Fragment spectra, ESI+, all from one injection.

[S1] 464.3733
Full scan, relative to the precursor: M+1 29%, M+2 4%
above 50% of base peak: 74.0964 [C4H12N+] | below 10%: 464.3726 [C28H50NO4+ (precursor)]
Assignment: Ion formula probably C28H50NO4+. Estimated probability 0.78. Eluted at 530 s. Collision energy 21.

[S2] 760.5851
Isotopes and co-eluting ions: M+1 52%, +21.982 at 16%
above 50% of base peak: 184.0733 [C5H15NO4P+]; 760.5841 [C42H83NO8P+ (precursor)]
Assignment: phosphatidylcholine; PC 34:1; C42H82NO8P; [M+H]+. Eluted at 531 s. Collision energy 21.

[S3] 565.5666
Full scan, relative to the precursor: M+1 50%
above 50% of base peak: 565.5662 [C36H73N2O2+ (precursor)] | 10-50%: 281.2951 [C18H37N2+]; 282.2790 [C18H36NO+]; 299.3056 [C18H39N2O+]; 309.3264 [C20H41N2+]; 310.3105 [C20H40NO+]; 327.3366 [C20H43N2O+] | below 10%: 61.9706; 127.1326; 155.0780
Assignment: Ion formula C36H73N2O2+; adduct and structure open. Estimated probability 1.00. Eluted at 532 s. Collision energy 21.

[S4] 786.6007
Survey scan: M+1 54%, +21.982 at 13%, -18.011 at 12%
above 50% of base peak: 184.0733 [C5H15NO4P+]; 786.5988 [C44H85NO8P+ (precursor)]
Assignment: Fragments are those of a phosphatidylcholine. Mass fits PC 36:2, C44H84NO8P, as [M+H]+. Eluted at 532 s. Collision energy 21.

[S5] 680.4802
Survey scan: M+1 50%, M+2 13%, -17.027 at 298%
above 50% of base peak: 88.1120 | 10-50%: 83.9401; 102.1279; 142.0724; 388.2023; 512.2446; 593.6006; 663.4534 [C42H64O4P+]
Assignment: Ion formula C42H67NO4P+; adduct and structure open. Another ion of the same compound would help confirm this. Estimated probability 0.93. Eluted at 536 s. Collision energy 21.

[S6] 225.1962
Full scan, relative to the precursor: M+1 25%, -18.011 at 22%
above 50% of base peak: 225.1960 [C13H25N2O+ (precursor)] | below 10%: 88.1122 [C5H14N+]; 100.1121 [C6H14N+ from *NC1CCCCC1]; 102.1277 [C6H16N+]; 154.1585 [C10H20N+]
Assignment: Dicyclohexylurea, O=C(NC1CCCCC1)NC1CCCCC1; C13H24N2O, [M+H]+. No standard was run. Estimated probability 0.92. Eluted at 537 s. Collision energy 21.
Possible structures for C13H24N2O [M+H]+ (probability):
Dicyclohexylurea, O=C(NC1CCCCC1)NC1CCCCC1, p=0.92
not listed, p=0.08

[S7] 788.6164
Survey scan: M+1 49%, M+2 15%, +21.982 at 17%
above 50% of base peak: 184.0733 [C5H15NO4P+]; 788.6140 [C44H87NO8P+ (precursor)] | below 10%: 603.5334
Assignment: [M+H]+ of PC 36:1, C44H86NO8P. Estimated probability 0.92. Eluted at 537 s. Collision energy 21.

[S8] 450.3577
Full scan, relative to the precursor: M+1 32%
above 50% of base peak: 60.0808 [C3H10N+] | 10-50%: 450.3571 [C27H48NO4+ (precursor)] | below 10%: 149.0232 [C8H5O3+]; 391.2838 [C24H39O4+]
Assignment: Ion formula C27H48NO4+; adduct and structure open. Estimated probability 0.97. Eluted at 538 s. Collision energy 21.

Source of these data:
Sample origin: Homo sapiens; human cytomegalovirus
Acquired on: Thermo Orbitrap Exploris 240
Material: cultured primary fibroblast cells
Treatment: HCMV infection with vehicle (water)
Method: positive mode, reversed phase C18
Strain: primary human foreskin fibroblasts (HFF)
Time: 72 hours post infection
This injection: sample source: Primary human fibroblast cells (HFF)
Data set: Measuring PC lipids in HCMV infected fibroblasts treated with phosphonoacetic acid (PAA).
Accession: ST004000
